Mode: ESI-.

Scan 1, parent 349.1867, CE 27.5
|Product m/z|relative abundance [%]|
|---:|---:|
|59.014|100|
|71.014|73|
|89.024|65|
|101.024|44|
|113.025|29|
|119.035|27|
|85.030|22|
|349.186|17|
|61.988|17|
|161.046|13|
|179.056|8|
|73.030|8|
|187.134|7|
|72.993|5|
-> Level 3: related to the [M-H]- ion of 2-(6-hydroxy-2,6-dimethylocta-2,7-dienoxy)-6-(hydroxymethyl)oxane-3,4,5-triol, C=CC(C)(O)CCC=C(C)COC1OC(CO)C(O)C(O)C1O, with +H2O (+18.0106 Da). Ion formula C16H29O8-. Most simply water added: a hydrated form, or a less dehydrated ion of the same compound, position undetermined.
Peak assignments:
  59.014 = C2H3O2-
  71.014 = C3H3O2-
  72.993 = C2HO3-
  73.030 = C3H5O2-
  85.030 = C4H5O2-
  89.024 = C3H5O3-
  101.024 = C4H5O3-
  113.025 = C5H5O3-
  119.035 = C4H7O4-
  161.046 = C6H9O5- (loss of C10H20O3)
  179.056 = C6H11O6- (loss of C10H18O2)
  187.134 = C10H19O3- (loss of C6H10O5)
  349.186 = precursor

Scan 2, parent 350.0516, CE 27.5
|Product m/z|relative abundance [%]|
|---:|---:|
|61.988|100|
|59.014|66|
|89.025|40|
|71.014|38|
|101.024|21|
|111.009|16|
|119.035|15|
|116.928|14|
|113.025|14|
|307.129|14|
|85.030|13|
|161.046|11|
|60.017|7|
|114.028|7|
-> Precursor ion composition C15H12NO9-; no structure assigned.
Peak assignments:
  59.014 = C2H3O2-
  71.014 = C3H3O2-
  85.030 = C4H5O2-
  89.025 = C3H5O3-
  101.024 = C4H5O3-
  111.009 = C5H3O3-
  113.025 = C5H5O3-

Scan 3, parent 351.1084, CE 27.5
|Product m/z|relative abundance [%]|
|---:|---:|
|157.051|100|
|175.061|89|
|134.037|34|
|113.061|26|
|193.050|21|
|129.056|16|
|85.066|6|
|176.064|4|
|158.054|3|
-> Composition C17H19O8-; not identified further. Likely class: Cinnamic acids and derivatives.
Peak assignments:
  85.066 = C5H9O-
  113.061 = C6H9O2-
  129.056 = C6H9O3-
  134.037 = C8H6O2-•
  157.051 = C7H9O4- (loss of C10H10O4)
  175.061 = C7H11O5- (loss of C10H8O3)
  193.050 = C10H9O4- (loss of C7H10O4)

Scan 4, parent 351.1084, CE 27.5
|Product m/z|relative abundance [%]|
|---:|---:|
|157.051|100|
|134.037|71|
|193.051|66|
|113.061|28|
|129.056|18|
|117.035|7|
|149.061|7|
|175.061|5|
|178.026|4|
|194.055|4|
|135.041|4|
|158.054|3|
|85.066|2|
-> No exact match. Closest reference: feruloyl malate, COc1cc(C=CC(=O)OC(CC(=O)O)C(=O)O)ccc1O ([M-H]- 309.0616), shifted by +42.0470 (+C3H6). That gives C17H20O8 ([M-H]-). The scaffold is a hypothesis. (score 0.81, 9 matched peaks).
Peak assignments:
  85.066 = C5H9O-
  113.061 = C6H9O2-
  117.035 = C8H5O-
  134.037 = C8H6O2-•
  149.061 = C9H9O2-
  157.051 = C7H9O4- (loss of C10H10O4)
  175.061 = C7H11O5- (loss of C10H8O3)
  193.051 = C10H9O4- (loss of C7H10O4)

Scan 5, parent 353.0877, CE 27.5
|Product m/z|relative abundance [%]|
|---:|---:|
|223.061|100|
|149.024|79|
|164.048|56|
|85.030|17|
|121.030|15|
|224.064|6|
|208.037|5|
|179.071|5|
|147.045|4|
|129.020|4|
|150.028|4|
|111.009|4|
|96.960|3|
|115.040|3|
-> Level 3: related to the [M-H]- ion of Sinapoyl malate, COc1cc(C=CC(=O)OC(CC(=O)O)C(=O)O)cc(OC)c1O, with +CH2 (+14.0157 Da). That gives C16H18O9 ([M-H]-). Likely change: one more CH2 (methylated form or homolog). Treat the relationship as a lead only. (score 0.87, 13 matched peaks).
Peak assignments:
  85.030 = C4H5O2-
  121.030 = C7H5O2-
  129.020 = C5H5O4-
  147.045 = C9H7O2-
  149.024 = C8H5O3-
  164.048 = C9H8O3-•
  179.071 = C10H11O3- (loss of C6H6O6)
  223.061 = C11H11O5- (loss of C5H6O4)

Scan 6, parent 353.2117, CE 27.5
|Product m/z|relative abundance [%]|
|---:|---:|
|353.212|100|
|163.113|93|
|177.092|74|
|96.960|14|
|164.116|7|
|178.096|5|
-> Ion C23H29O3-, likely [M-H]- of C23H30O3; structure open. Likely class: Benzene and substituted derivatives.
Structure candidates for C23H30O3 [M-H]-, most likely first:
  10% Cc1cc(Cc2cc(C)cc(C(C)(C)C=O)c2O)c(O)c(C(C)(C)C)c1 (in silico)
  9% Cc1cc(C(C)(C)C)cc(Cc2cc(C(C)(C)C)cc(C=O)c2O)c1O
  4% Cc1cc(Cc2cc(C=O)cc(C(C)(C)C)c2O)c(O)c(C(C)(C)C)c1 (in silico)
  3% bis(3-tert-butyl-2-hydroxy-5-methylphenyl)methanone, Cc1cc(C(=O)c2cc(C)cc(C(C)(C)C)c2O)c(O)c(C(C)(C)C)c1
  74% not listed
Peak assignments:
  163.113 = C11H15O- (loss of C12H14O2)
  177.092 = C11H13O2- (loss of C12H16O)
  353.212 = precursor

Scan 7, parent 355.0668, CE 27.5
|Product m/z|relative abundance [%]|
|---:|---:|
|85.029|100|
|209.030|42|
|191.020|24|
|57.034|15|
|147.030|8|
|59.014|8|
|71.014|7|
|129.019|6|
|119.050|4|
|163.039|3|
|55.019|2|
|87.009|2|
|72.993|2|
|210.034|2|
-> Formula C15H16O10, ion [M-H]-. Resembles Coumaroyl + C6H9O8 (O=C(C=Cc1ccc(O)cc1)OC(C(=O)O)C(O)C(O)C(O)C(=O)O) but not peak for peak; possibly an isomer. Compound class: Organooxygen compounds. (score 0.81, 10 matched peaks).
Peak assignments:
  59.014 = C2H3O2-
  71.014 = C3H3O2-
  85.029 = C4H5O2-
  87.009 = C3H3O3-
  147.030 = C5H7O5-
  163.039 = C9H7O3- (loss of C6H8O7)
  191.020 = C6H7O7- (loss of C9H8O3)
  209.030 = C6H9O8- (loss of C9H6O2)

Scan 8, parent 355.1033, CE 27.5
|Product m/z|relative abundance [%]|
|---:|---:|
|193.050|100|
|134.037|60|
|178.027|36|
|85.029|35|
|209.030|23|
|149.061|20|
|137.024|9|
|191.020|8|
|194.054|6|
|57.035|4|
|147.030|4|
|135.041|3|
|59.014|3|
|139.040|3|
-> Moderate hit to Feruloyl Hexoside, COc1cc(C=CC(=O)OC2OC(CO)C(O)C(O)C2O)ccc1O; C16H20O9 as [M-H]-. The formula is firmer than the structure. Alternative with the same formula: 3-[4-methoxy-2-[(2S,3R,4S,5S,6R)-3,4,5-trihydroxy-6-(hydroxymethyl)oxan-2-yl]oxyphenyl]prop-2-enoic acid (COc1ccc(C=CC(=O)O)c(OC2OC(CO)C(O)C(O)C2O)c1). Belongs to Phenylpropanoids and polyketides / Cinnamic acids and derivatives. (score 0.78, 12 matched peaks).
Peak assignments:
  85.029 = C4H5O2-
  134.037 = C8H6O2-•
  149.061 = C9H9O2-
  178.027 = C9H6O4-•
  191.020 = C6H7O7- (loss of C10H12O2)
  193.050 = C10H9O4- (loss of C6H10O5)
  209.030 = C6H9O8- (loss of C10H10O)

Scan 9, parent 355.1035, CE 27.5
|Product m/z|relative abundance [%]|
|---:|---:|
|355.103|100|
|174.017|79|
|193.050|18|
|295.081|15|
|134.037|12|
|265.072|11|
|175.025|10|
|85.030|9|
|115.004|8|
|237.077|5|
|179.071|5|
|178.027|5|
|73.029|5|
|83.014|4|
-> Composition C16H19O9-; not identified further.
Peak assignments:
  73.029 = C3H5O2-
  83.014 = C4H3O2-
  85.030 = C4H5O2-
  115.004 = C4H3O4-
  134.037 = C8H6O2-•
  174.017 = C6H6O6-•
  175.025 = C6H7O6- (loss of C10H12O3)
  179.071 = C10H11O3- (loss of C6H8O6)
  193.050 = C10H9O4- (loss of C6H10O5)
  237.077 = C12H13O5- (loss of C4H6O4)
  265.072 = C13H13O6- (loss of C3H6O3)
  355.103 = precursor

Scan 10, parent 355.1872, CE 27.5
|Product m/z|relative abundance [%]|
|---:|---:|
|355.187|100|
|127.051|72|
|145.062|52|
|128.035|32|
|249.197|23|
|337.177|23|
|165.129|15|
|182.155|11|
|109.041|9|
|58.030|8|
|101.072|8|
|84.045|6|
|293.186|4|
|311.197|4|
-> Ion C17H27N2O6-, likely [M-H]- of C17H28N2O6; structure open. Likely class: Carboxylic acids and derivatives.
Peak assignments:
  58.030 = C2H4NO-
  84.045 = C4H6NO-
  101.072 = C4H9N2O-
  109.041 = C5H5N2O-
  127.051 = C5H7N2O2-
  128.035 = C5H6NO3-
  145.062 = C5H9N2O3-
  165.129 = C11H17O- (loss of C6H10N2O5)
  182.155 = C11H20NO- (loss of C6H7NO5)
  249.197 = C15H25N2O- (loss of C2H2O5)
  337.177 = C17H25N2O5- (loss of H2O)
  355.187 = precursor

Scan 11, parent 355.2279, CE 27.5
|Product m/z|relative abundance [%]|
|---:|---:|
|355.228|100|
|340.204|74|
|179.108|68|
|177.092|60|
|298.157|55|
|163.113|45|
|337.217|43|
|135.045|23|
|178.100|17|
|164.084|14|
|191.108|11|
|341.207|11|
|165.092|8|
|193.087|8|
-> Ion C23H31O3-, likely [M-H]- of C23H32O3; structure open.
Peak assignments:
  135.045 = C8H7O2-
  163.113 = C11H15O- (loss of C12H16O2)
  164.084 = C10H12O2-•
  165.092 = C10H13O2- (loss of C13H18O)
  177.092 = C11H13O2- (loss of C12H18O)
  178.100 = C11H14O2-•
  179.108 = C11H15O2- (loss of C12H16O)
  191.108 = C12H15O2- (loss of C11H16O)
  193.087 = C11H13O3- (loss of C12H18)
  298.157 = C19H22O3-•
  337.217 = C23H29O2- (loss of H2O)
  340.204 = C22H28O3-•
  355.228 = precursor

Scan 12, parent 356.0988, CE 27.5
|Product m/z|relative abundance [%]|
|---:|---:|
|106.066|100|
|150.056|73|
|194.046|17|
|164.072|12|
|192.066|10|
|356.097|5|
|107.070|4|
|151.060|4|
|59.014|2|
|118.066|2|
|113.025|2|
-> Ion C15H18NO9-, likely [M-H]- of C15H19NO9; structure open. Likely class: Pyridines and derivatives.
Peak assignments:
  106.066 = C7H8N-
  150.056 = C8H8NO2-
  164.072 = C9H10NO2- (loss of C6H8O7)
  192.066 = C10H10NO3- (loss of C5H8O6)
  194.046 = C9H8NO4- (loss of C6H10O5)
  356.097 = precursor

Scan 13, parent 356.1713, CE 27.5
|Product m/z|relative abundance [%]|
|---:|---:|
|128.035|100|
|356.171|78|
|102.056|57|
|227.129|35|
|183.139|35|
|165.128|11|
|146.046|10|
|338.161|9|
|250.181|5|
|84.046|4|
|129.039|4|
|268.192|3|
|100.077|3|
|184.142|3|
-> Composition C17H26NO7-; not identified further. Likely class: Carboxylic acids and derivatives.
Peak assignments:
  84.046 = C4H6NO-
  102.056 = C4H8NO2-
  128.035 = C5H6NO3-
  146.046 = C5H8NO4-
  165.128 = C11H17O- (loss of C6H9NO6)
  183.139 = C11H19O2- (loss of C6H7NO5)
  227.129 = C12H19O4- (loss of C5H7NO3)
  250.181 = C15H24NO2- (loss of C2H2O5)
  338.161 = C17H24NO6- (loss of H2O)
  356.171 = precursor

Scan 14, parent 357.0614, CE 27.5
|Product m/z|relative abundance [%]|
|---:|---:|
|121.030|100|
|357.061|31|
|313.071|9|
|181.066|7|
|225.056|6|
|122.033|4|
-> Ion C18H13O8-, likely [M-H]- of C18H14O8; structure open.
Structure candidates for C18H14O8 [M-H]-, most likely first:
  30% 4-[2-(4-carboxybenzoyl)oxyethoxycarbonyl]benzoic acid, O=C(O)c1ccc(C(=O)OCCOC(=O)c2ccc(C(=O)O)cc2)cc1
  5% 3-[2-(3-carboxybenzoyl)oxyethoxycarbonyl]benzoic acid, O=C(O)c1cccc(C(=O)OCCOC(=O)c2cccc(C(=O)O)c2)c1
  65% not listed
Peak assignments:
  121.030 = C7H5O2-
  181.066 = C13H9O- (loss of C5H4O7)
  225.056 = C14H9O3- (loss of C4H4O5)
  313.071 = C17H13O6- (loss of CO2)
  357.061 = precursor

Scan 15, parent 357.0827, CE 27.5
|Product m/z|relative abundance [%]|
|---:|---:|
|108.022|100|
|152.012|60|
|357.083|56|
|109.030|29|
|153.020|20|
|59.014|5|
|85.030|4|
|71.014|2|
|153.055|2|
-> Ion C15H17O10-, likely [M-H]- of C15H18O10; structure open.
Peak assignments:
  59.014 = C2H3O2-
  108.022 = C6H4O2-•
  109.030 = C6H5O2-
  152.012 = C7H4O4-•
  153.020 = C7H5O4-
  357.083 = precursor

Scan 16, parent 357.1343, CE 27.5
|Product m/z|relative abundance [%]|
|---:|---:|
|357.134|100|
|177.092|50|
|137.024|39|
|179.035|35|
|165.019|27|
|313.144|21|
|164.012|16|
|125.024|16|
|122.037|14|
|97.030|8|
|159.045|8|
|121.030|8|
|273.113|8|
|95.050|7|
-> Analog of epicatechin (Oc1cc(O)c2c(c1)OC(c1ccc(O)c(O)c1)C(O)C2); mass difference +68.0626, +C5H8. Formula C20H22O6, [M-H]-. Treat the relationship as a lead only.
Peak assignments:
  95.050 = C6H7O-
  97.030 = C5H5O2-
  121.030 = C7H5O2-
  122.037 = C7H6O2-•
  125.024 = C6H5O3-
  137.024 = C7H5O3-
  159.045 = C10H7O2- (loss of C10H14O4)
  165.019 = C8H5O4- (loss of C12H16O2)
  177.092 = C11H13O2- (loss of C9H8O4)
  179.035 = C9H7O4- (loss of C11H14O2)
  273.113 = C16H17O4- (loss of C4H4O2)
  313.144 = C19H21O4- (loss of CO2)
  357.134 = precursor

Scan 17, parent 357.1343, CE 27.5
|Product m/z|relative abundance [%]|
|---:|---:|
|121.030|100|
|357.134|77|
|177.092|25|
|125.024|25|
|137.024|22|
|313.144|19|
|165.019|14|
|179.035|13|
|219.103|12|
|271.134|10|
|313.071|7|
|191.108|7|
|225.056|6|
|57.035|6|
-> Ion C20H21O6-, likely [M-H]- of C20H22O6; structure open.
Structure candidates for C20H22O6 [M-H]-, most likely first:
  13% CC(C)=CCc1cc(C2Oc3cc(O)cc(O)c3CC2O)cc(O)c1O (in silico)
  5% CC(C)=CCc1c(C2Oc3cc(O)cc(O)c3CC2O)ccc(O)c1O (in silico)
  4% CC(C)=CCOc1cc(C2Oc3cc(O)cc(O)c3CC2O)ccc1O
  78% not listed
Peak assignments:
  57.035 = C3H5O-
  121.030 = C7H5O2-
  125.024 = C6H5O3-
  137.024 = C7H5O3-
  165.019 = C8H5O4- (loss of C12H16O2)
  177.092 = C11H13O2- (loss of C9H8O4)
  179.035 = C9H7O4- (loss of C11H14O2)
  191.108 = C12H15O2- (loss of C8H6O4)
  219.103 = C13H15O3- (loss of C7H6O3)
  225.056 = C14H9O3- (loss of C6H12O3)
  271.134 = C17H19O3- (loss of C3H2O3)
  313.144 = C19H21O4- (loss of CO2)
  357.134 = precursor

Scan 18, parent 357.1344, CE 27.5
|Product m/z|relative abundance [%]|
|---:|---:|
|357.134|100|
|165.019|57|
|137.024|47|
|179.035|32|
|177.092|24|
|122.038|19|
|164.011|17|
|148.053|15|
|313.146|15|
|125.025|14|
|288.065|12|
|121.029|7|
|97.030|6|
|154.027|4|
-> Composition C20H21O6-; not identified further. Likely class: Flavonoids.
Peak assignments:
  97.030 = C5H5O2-
  121.029 = C7H5O2-
  122.038 = C7H6O2-•
  125.025 = C6H5O3-
  137.024 = C7H5O3-
  148.053 = C9H8O2-•
  165.019 = C8H5O4- (loss of C12H16O2)
  177.092 = C11H13O2- (loss of C9H8O4)
  179.035 = C9H7O4- (loss of C11H14O2)
  288.065 = C15H12O6-•
  357.134 = precursor

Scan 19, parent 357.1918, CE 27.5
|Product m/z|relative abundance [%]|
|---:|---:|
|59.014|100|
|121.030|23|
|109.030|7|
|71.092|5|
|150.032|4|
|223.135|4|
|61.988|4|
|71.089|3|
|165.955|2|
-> Composition C18H29O7-; not identified further.
Peak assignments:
  59.014 = C2H3O2-
  109.030 = C6H5O2-
  121.030 = C7H5O2-

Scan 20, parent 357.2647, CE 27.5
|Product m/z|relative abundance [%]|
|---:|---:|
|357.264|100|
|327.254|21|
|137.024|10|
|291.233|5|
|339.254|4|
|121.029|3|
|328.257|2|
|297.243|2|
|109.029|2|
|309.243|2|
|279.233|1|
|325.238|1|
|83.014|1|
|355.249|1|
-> Composition C20H37O5-; not identified further.
Peak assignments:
  83.014 = C4H3O2-
  109.029 = C6H5O2-
  121.029 = C7H5O2-
  137.024 = C7H5O3-
  279.233 = C18H31O2- (loss of C2H6O3)
  291.233 = C19H31O2- (loss of CH6O3)
  297.243 = C18H33O3- (loss of C2H4O2)
  309.243 = C19H33O3- (loss of CH4O2)
  327.254 = C19H35O4- (loss of CH2O)
  339.254 = C20H35O4- (loss of H2O)
  357.264 = precursor

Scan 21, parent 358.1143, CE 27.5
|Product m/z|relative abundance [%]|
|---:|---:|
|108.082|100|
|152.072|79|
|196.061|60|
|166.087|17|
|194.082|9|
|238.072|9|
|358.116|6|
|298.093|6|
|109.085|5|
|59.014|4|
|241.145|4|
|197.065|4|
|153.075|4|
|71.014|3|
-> Ion C15H20NO9-, likely [M-H]- of C15H21NO9; structure open.
Peak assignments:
  59.014 = C2H3O2-
  108.082 = C7H10N-
  152.072 = C8H10NO2-
  166.087 = C9H12NO2- (loss of C6H8O7)
  194.082 = C10H12NO3- (loss of C5H8O6)
  196.061 = C9H10NO4- (loss of C6H10O5)
  238.072 = C11H12NO5- (loss of C4H8O4)
  298.093 = C13H16NO7- (loss of C2H4O2)
  358.116 = precursor

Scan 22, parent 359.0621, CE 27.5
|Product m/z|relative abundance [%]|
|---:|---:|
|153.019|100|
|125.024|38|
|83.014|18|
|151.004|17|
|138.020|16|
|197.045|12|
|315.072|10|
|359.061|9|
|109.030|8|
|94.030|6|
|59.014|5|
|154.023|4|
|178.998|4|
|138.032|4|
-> Ion C14H15O11-, likely [M-H]- of C14H16O11; structure open. Likely class: Organooxygen compounds.
Structure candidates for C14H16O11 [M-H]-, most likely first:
  9% O=C(O)C(=O)c1c(O)cc(OC2OC(CO)C(O)C(O)C2O)cc1O (in silico)
  4% O=C(O)C(=O)c1c(O)cc(O)cc1OC1OC(CO)C(O)C(O)C1O (in silico)
  87% not listed
Peak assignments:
  59.014 = C2H3O2-
  83.014 = C4H3O2-
  109.030 = C6H5O2-
  125.024 = C6H5O3-
  153.019 = C7H5O4-
  197.045 = C9H9O5- (loss of C5H6O6)
  315.072 = C13H15O9- (loss of CO2)
  359.061 = precursor

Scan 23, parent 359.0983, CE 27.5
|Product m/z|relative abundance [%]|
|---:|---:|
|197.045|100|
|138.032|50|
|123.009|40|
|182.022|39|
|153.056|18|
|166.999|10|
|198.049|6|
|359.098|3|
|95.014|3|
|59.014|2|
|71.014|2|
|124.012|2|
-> Ion C15H19O10-, likely [M-H]- of C15H20O10; structure open. Likely class: Tannins.
Peak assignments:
  138.032 = C7H6O3-•
  153.056 = C8H9O3-
  182.022 = C8H6O5-•
  197.045 = C9H9O5- (loss of C6H10O5)
  359.098 = precursor

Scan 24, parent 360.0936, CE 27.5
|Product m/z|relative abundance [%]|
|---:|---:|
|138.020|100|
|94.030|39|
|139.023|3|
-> Ion C14H18NO10-, likely [M+CH3COO]- of C12H15NO8; structure open.
Peak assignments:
  94.030 = C5H4NO-
  138.020 = C6H4NO3-

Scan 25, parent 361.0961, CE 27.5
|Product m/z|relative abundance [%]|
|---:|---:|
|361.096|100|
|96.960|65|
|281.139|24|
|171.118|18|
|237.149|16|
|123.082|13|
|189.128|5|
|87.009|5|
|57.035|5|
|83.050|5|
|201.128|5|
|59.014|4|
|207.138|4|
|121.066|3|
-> Ion C15H21O8S-, likely [M-H]- of C15H22O8S; structure open.
Peak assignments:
  57.035 = C3H5O-
  59.014 = C2H3O2-
  83.050 = C5H7O-
  87.009 = C3H3O3-
  96.960 = HO4S-
  121.066 = C8H9O-
  123.082 = C8H11O-
  171.118 = C13H15- (loss of C2H6O8S)
  189.128 = C13H17O- (loss of C2H4O7S)
  201.128 = C14H17O- (loss of CH4O7S)
  237.149 = C14H21O3- (loss of CO5S)
  281.139 = C15H21O5- (loss of SO3)
  361.096 = precursor

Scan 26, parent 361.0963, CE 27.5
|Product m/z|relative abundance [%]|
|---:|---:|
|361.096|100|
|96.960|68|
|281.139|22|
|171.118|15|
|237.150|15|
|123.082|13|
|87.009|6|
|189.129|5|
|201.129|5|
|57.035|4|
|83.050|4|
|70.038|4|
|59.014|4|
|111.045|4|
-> Ion C15H21O8S-, likely [M-H]- of C15H22O8S; structure open.
Peak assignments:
  57.035 = C3H5O-
  59.014 = C2H3O2-
  83.050 = C5H7O-
  87.009 = C3H3O3-
  96.960 = HO4S-
  111.045 = C6H7O2-
  123.082 = C8H11O-
  171.118 = C13H15- (loss of C2H6O8S)
  189.129 = C13H17O- (loss of C2H4O7S)
  201.129 = C14H17O- (loss of CH4O7S)
  237.150 = C14H21O3- (loss of CO5S)
  281.139 = C15H21O5- (loss of SO3)
  361.096 = precursor

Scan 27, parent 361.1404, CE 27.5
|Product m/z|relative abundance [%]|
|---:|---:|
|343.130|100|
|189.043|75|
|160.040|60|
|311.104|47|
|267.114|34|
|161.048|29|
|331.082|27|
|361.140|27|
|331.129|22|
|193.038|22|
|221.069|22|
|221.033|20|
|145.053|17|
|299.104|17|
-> Composition C18H21N2O6-; not identified further.
Peak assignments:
  145.053 = C9H7NO-•
  160.040 = C9H6NO2-
  161.048 = C9H7NO2-•
  189.043 = C10H7NO3-•
  193.038 = C9H7NO4-•
  221.033 = C10H7NO5-•
  221.069 = C11H11NO4-•
  267.114 = C16H15N2O2- (loss of C2H6O4)
  299.104 = C16H15N2O4- (loss of C2H6O2)
  311.104 = C17H15N2O4- (loss of CH6O2)
  331.129 = C17H19N2O5- (loss of CH2O)
  343.130 = C18H19N2O5- (loss of H2O)
  361.140 = precursor

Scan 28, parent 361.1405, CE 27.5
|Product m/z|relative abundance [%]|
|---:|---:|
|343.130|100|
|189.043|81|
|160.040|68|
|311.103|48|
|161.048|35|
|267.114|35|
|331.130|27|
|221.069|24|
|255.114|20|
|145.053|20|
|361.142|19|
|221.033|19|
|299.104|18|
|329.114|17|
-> Composition C18H21N2O6-; not identified further.
Peak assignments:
  145.053 = C9H7NO-•
  160.040 = C9H6NO2-
  161.048 = C9H7NO2-•
  189.043 = C10H7NO3-•
  221.033 = C10H7NO5-•
  255.114 = C15H15N2O2- (loss of C3H6O4)
  267.114 = C16H15N2O2- (loss of C2H6O4)
  299.104 = C16H15N2O4- (loss of C2H6O2)
  311.103 = C17H15N2O4- (loss of CH6O2)
  329.114 = C17H17N2O5- (loss of CH4O)
  331.130 = C17H19N2O5- (loss of CH2O)
  343.130 = C18H19N2O5- (loss of H2O)
  361.142 = precursor

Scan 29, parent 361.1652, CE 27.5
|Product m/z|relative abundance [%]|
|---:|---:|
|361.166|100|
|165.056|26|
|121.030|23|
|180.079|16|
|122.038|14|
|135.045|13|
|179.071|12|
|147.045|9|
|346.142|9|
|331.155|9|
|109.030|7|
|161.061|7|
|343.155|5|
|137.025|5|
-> Formula C20H26O6, ion [M-H]-. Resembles Secoisolariciresinol (COc1cc(CC(CO)C(CO)Cc2ccc(O)c(OC)c2)ccc1O) but not peak for peak; possibly an isomer. Class: Lignans, neolignans and related compounds / Dibenzylbutane lignans.
Peak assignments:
  109.030 = C6H5O2-
  121.030 = C7H5O2-
  122.038 = C7H6O2-•
  135.045 = C8H7O2-
  137.025 = C7H5O3-
  147.045 = C9H7O2-
  161.061 = C10H9O2-
  165.056 = C9H9O3- (loss of C11H16O3)
  179.071 = C10H11O3- (loss of C10H14O3)
  346.142 = C19H22O6-•
  361.166 = precursor

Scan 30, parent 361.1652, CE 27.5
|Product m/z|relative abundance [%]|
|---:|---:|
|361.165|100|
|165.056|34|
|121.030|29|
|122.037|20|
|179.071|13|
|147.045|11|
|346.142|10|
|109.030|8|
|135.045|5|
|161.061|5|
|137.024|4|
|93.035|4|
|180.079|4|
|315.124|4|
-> Putatively Secoisolariciresinol (C20H26O6, [M-H]-): COc1cc(CC(CO)C(CO)Cc2ccc(O)c(OC)c2)ccc1O. Class: Lignans, neolignans and related compounds > Dibenzylbutane lignans.
Peak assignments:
  93.035 = C6H5O-
  109.030 = C6H5O2-
  121.030 = C7H5O2- (*c1ccc(O)c(OC)c1)
  122.037 = C7H6O2-•
  135.045 = C8H7O2- (*Cc1ccc(O)c(OC)c1)
  137.024 = C7H5O3-
  147.045 = C9H7O2-
  161.061 = C10H9O2-
  165.056 = C9H9O3- (loss of C11H16O3)
  179.071 = C10H11O3- (*C(CO)Cc1ccc(O)c(OC)c1)
  315.124 = C18H19O5- (loss of C2H6O)
  346.142 = C19H22O6-•
  361.165 = precursor

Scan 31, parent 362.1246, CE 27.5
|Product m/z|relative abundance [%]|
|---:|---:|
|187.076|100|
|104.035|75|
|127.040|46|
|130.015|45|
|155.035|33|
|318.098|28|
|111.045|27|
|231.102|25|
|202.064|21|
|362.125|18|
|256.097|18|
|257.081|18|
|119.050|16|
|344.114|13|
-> Composition C18H20NO7-; not identified further.
Peak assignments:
  104.035 = C3H6NO3-
  111.045 = C6H7O2-
  119.050 = C8H7O-
  127.040 = C6H7O3-
  130.015 = C4H4NO4-
  155.035 = C7H7O4-
  187.076 = C12H11O2- (loss of C6H9NO5)
  202.064 = C12H10O3-•
  231.102 = C14H15O3- (loss of C4H5NO4)
  256.097 = C15H14NO3- (loss of C3H6O4)
  318.098 = C16H16NO6- (loss of C2H4O)
  344.114 = C18H18NO6- (loss of H2O)
  362.125 = precursor

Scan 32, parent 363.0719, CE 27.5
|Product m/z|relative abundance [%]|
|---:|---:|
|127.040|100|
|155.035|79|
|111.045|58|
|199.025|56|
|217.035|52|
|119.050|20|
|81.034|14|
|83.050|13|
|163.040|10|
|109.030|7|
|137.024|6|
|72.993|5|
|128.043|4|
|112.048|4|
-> Ion C17H15O9-, likely [M-H]- of C17H16O9; structure open.
Peak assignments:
  72.993 = C2HO3-
  81.034 = C5H5O-
  83.050 = C5H7O-
  109.030 = C6H5O2-
  111.045 = C6H7O2-
  119.050 = C8H7O-
  127.040 = C6H7O3-
  137.024 = C7H5O3-
  155.035 = C7H7O4-
  163.040 = C9H7O3-
  199.025 = C8H7O6- (loss of C9H8O3)
  217.035 = C8H9O7- (loss of C9H6O2)

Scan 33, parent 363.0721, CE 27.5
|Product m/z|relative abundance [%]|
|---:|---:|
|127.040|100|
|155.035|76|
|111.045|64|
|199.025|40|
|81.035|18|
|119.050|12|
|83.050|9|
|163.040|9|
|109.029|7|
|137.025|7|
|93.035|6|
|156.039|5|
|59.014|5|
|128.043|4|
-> Ion C17H15O9-, likely [M-H]- of C17H16O9; structure open.
Peak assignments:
  59.014 = C2H3O2-
  81.035 = C5H5O-
  83.050 = C5H7O-
  93.035 = C6H5O-
  109.029 = C6H5O2-
  111.045 = C6H7O2-
  119.050 = C8H7O-
  127.040 = C6H7O3-
  137.025 = C7H5O3-
  155.035 = C7H7O4-
  163.040 = C9H7O3-
  199.025 = C8H7O6- (loss of C9H8O3)

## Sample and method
Species named by the depositors: Saraca dives
MS platform: Q Exactive
Dataset: Reference metabolome of Saraca dives, several tissues, redundant spectra removed
